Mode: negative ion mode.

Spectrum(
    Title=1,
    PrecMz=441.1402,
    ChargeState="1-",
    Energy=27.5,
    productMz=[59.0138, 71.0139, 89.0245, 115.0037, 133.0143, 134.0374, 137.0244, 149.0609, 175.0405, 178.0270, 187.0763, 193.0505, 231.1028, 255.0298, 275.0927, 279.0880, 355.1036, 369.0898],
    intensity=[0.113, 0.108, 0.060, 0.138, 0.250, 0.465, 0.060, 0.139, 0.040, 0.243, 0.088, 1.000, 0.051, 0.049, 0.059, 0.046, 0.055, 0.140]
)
Likely formula C20H26O11 ([M-H]-, ion C20H25O11-). Estimated probability 0.98.
Annotated peaks: 59.0138 C2H3O2- | 71.0139 C3H3O2- | 89.0245 C3H5O3- | 115.0037 C4H3O4- | 133.0143 C4H5O5- | 134.0374 C8H6O2-• | 137.0244 C7H5O3- | 149.0609 C9H9O2- | 175.0405 C10H7O3- | 178.0270 C9H6O4-• | 187.0763 C12H11O2- | 193.0505 C10H9O4- | 231.1028 C14H15O3- | 275.0927 C15H15O5- (loss of C5H10O6) | 279.0880 C14H15O6- (loss of C6H10O5) | 355.1036 C16H19O9- (loss of C4H6O2)

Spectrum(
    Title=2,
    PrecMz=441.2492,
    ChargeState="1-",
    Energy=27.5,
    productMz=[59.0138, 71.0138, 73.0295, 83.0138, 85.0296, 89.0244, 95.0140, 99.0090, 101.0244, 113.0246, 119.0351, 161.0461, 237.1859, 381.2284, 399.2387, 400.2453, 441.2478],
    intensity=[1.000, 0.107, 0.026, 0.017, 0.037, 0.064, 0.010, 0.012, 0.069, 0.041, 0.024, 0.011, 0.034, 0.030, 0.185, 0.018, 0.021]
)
Likely formula C23H38O8 ([M-H]-, ion C23H37O8-). Estimated probability 0.91.
Annotated peaks: 59.0138 C2H3O2- | 71.0138 C3H3O2- | 89.0244 C3H5O3- | 101.0244 C4H5O3- | 113.0246 C5H5O3- | 399.2387 C21H35O7- (loss of C2H2O) | 441.2478 precursor

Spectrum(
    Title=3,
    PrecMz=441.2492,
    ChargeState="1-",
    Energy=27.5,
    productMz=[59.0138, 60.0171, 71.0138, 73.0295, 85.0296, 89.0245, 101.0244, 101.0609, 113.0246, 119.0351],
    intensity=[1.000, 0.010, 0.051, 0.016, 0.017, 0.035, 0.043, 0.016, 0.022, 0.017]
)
The ion is C23H37O8-. Estimated probability 0.98.
Annotated peaks: 59.0138 C2H3O2- | 71.0138 C3H3O2- | 101.0244 C4H5O3-

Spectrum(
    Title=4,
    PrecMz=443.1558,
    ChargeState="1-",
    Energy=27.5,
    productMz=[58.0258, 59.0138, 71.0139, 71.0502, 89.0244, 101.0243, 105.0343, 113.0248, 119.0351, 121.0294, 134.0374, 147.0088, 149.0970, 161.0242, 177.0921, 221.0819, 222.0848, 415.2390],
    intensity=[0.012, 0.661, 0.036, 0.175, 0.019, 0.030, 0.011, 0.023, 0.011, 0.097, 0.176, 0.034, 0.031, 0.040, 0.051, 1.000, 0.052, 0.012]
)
Likely formula C18H24O9 ([M+CH3COO]-, ion C20H27O11-). Estimated probability 0.75.
Annotated peaks: 59.0138 C2H3O2- | 71.0502 C4H7O- | 121.0294 C7H5O2- | 134.0374 C8H6O2-• | 161.0242 C9H5O3- | 177.0921 C11H13O2- | 221.0819 C12H13O4-

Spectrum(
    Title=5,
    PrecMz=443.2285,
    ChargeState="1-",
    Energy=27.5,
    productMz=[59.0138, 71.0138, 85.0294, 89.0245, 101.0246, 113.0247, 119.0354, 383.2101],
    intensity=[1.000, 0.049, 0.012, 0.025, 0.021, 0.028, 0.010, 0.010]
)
Ion formula probably C22H35O9-. Estimated probability 0.77.
Annotated peaks: 59.0138 C2H3O2- | 71.0138 C3H3O2-

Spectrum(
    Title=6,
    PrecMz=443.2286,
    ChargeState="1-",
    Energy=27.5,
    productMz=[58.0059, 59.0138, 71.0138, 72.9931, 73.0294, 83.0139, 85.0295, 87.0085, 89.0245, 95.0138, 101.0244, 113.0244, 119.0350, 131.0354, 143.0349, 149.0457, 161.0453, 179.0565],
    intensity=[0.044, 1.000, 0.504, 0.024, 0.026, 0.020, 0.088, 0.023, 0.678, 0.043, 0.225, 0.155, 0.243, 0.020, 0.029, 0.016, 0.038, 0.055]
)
Ion formula probably C22H35O9-. Estimated probability 0.77.
Annotated peaks: 59.0138 C2H3O2- | 71.0138 C3H3O2- | 85.0295 C4H5O2- | 89.0245 C3H5O3- | 95.0138 C5H3O2- | 101.0244 C4H5O3- | 113.0244 C5H5O3- | 119.0350 C4H7O4- | 179.0565 C6H11O6-

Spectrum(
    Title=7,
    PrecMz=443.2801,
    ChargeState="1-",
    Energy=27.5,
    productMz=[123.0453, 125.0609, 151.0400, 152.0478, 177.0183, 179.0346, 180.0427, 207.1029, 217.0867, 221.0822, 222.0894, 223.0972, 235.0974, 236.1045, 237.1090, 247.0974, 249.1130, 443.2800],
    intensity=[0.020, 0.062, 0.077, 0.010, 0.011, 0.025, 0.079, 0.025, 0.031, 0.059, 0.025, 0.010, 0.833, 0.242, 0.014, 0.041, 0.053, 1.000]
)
Likely formula C27H40O5 ([M-H]-, ion C27H39O5-). Estimated probability 0.99.
Annotated peaks: 125.0609 C7H9O2- | 151.0400 C8H7O3- | 221.0822 C12H13O4- | 235.0974 C13H15O4- | 247.0974 C14H15O4- (loss of C13H24O) | 249.1130 C14H17O4- (loss of C13H22O) | 443.2800 precursor
Chance of each structure for C27H40O5 [M-H]-: CCC(C)C(=O)C1=C(O)C(C)=C2OC(C(C)(O)CCC=C(C)C)CC2(CC=C(C)C)C1=O (7%) | C=C(C)C1CCC(C)(O)C1CC1=C(O)C(C)(CC=C(C)C)C(=O)C(C(=O)C(C)CC)=C1O (4%) | something else (89%)

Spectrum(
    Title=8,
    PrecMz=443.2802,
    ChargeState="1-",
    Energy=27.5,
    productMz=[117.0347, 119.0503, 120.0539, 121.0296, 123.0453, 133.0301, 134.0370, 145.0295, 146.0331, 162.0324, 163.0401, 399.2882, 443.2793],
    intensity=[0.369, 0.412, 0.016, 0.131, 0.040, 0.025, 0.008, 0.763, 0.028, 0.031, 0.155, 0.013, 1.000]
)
Likely formula C27H40O5 ([M-H]-, ion C27H39O5-). Estimated probability 0.98.
Annotated peaks: 117.0347 C8H5O- | 119.0503 C8H7O- | 121.0296 C7H5O2- | 123.0453 C7H7O2- | 145.0295 C9H5O2- | 163.0401 C9H7O3- | 443.2793 precursor
Chance of each structure for C27H40O5 [M-H]-: O=C(O)CCCCCCCC=CCCCCCCCCOC(=O)C=Cc1ccc(O)cc1 (in silico) (16%) | CCCCCCC(CC=CCCCCCCCC(=O)O)OC(=O)C=Cc1ccc(O)cc1 (4%) | something else (80%)

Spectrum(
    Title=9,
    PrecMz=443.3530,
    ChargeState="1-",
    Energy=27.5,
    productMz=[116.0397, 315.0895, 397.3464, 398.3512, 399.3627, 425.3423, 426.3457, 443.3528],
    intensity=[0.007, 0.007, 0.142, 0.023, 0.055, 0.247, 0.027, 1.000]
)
The ion is C29H47O3-. Estimated probability 0.97.
Annotated peaks: 425.3423 C29H45O2- (loss of H2O) | 443.3528 precursor

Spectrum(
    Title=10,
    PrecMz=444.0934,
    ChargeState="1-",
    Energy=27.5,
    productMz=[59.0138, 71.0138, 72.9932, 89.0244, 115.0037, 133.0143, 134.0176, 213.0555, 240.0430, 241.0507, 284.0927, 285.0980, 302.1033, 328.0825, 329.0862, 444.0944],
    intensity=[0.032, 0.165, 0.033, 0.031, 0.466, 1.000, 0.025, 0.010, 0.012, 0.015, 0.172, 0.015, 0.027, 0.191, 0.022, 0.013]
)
Ion formula probably C21H18NO10-. Estimated probability 0.61.
Annotated peaks: 71.0138 C3H3O2- | 115.0037 C4H3O4- | 133.0143 C4H5O5- | 284.0927 C16H14NO4- (loss of C5H4O6) | 328.0825 C17H14NO6- (loss of C4H4O4) | 444.0944 precursor

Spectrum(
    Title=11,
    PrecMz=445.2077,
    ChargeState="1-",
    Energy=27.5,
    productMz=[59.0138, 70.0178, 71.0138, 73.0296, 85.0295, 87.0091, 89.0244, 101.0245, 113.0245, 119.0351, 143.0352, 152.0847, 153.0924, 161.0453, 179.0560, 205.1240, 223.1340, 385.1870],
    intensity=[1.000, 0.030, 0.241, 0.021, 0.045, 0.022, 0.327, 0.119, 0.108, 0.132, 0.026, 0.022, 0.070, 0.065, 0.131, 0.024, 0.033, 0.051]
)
Likely formula C21H34O10 ([M-H]-, ion C21H33O10-). Likely class: Prenol lipids. Estimated probability 0.72.
Annotated peaks: 59.0138 C2H3O2- | 71.0138 C3H3O2- | 85.0295 C4H5O2- | 89.0244 C3H5O3- | 101.0245 C4H5O3- | 113.0245 C5H5O3- | 119.0351 C4H7O4- | 153.0924 C9H13O2- | 161.0453 C6H9O5- | 179.0560 C6H11O6- | 385.1870 C19H29O8- (loss of C2H4O2)
Chance of each structure: CC(C=CC1(O)C(C)(C)CC(OC2OC(CO)C(O)C(O)C2O)CC1(C)O)=CC(=O)O as [M-H]- (5%) | CC(=O)C=CC=C1C(C)(C)CC(OC2OC(CO)C(O)C(O)C2O)CC1(C)O as [M+HCOO]- (4%) | CC(=CCC(COC1OC(CO)C(O)C(O)C1O)C(C)C(=O)O)CC1CC(C)C(=O)O1 as [M-H]- (3%) | something else (88%)

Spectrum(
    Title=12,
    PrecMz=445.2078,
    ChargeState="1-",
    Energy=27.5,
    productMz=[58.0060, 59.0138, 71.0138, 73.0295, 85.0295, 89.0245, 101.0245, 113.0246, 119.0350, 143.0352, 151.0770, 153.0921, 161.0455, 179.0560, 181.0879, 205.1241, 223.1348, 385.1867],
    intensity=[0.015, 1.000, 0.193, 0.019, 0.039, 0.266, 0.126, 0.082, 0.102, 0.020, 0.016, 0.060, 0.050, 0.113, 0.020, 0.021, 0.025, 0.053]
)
Likely formula C21H34O10 ([M-H]-, ion C21H33O10-). Likely class: Prenol lipids. Estimated probability 0.72.
Annotated peaks: 59.0138 C2H3O2- | 71.0138 C3H3O2- | 89.0245 C3H5O3- | 101.0245 C4H5O3- | 113.0246 C5H5O3- | 119.0350 C4H7O4- | 153.0921 C9H13O2- | 161.0455 C6H9O5- | 179.0560 C6H11O6- | 385.1867 C19H29O8- (loss of C2H4O2)
Chance of each structure: CC(C=CC1(O)C(C)(C)CC(OC2OC(CO)C(O)C(O)C2O)CC1(C)O)=CC(=O)O as [M-H]- (5%) | CC(=O)C=CC=C1C(C)(C)CC(OC2OC(CO)C(O)C(O)C2O)CC1(C)O as [M+HCOO]- (4%) | CC(=CCC(COC1OC(CO)C(O)C(O)C1O)C(C)C(=O)O)CC1CC(C)C(=O)O1 as [M-H]- (3%) | something else (88%)

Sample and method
Organism listed for the study: Adiantum capillus-veneris
MS platform: Q Exactive
Project: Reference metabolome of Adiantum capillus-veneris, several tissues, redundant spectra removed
